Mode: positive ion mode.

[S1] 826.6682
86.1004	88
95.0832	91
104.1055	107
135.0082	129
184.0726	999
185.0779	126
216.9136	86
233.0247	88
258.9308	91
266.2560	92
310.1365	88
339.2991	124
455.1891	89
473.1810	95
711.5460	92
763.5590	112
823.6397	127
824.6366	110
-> [M+H]+ of PC O-40:3, C48H92NO7P (rule-based lipid annotation). Eluted at 2.8 min.

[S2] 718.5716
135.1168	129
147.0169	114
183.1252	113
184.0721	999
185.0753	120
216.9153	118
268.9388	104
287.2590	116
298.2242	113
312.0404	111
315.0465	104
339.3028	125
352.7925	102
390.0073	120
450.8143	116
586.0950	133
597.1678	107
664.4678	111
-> Fragments: 339.3028 C25H39+, 287.2590 C17H35O3+, 184.0721 C5H15NO4P+, 135.1168 C10H15+. ether phosphatidylcholine; PC O-32:1; C40H80NO7P; [M+H]+. Sum composition; the individual chains are not resolved. Eluted at 3.4 min.

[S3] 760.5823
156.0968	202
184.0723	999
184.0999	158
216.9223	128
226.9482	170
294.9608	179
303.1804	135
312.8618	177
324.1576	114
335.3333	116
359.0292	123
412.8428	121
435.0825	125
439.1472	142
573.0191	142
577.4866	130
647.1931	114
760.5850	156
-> PC 34:1, C42H82NO8P, [M+H]+; phosphatidylcholine by its class-specific fragments. Eluted at 3.6 min.

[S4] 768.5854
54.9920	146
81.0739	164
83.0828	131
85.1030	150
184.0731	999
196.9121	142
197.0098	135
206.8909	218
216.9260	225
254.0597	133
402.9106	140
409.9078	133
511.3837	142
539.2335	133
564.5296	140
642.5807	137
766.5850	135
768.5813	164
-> Fragment formulas: 642.5807 C42H76NO3+, 184.0731 C5H15NO4P+. [M+H]+ of PC O-36:4, C44H82NO7P (rule-based lipid annotation). Eluted at 3.8 min.

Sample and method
Mass spectrometer: maXis
Study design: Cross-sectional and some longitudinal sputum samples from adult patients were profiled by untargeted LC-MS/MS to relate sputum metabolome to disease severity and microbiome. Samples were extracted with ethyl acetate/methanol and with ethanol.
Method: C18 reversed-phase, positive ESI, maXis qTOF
Run type: blank
Project: Cross Sectional CF Sputum Samples
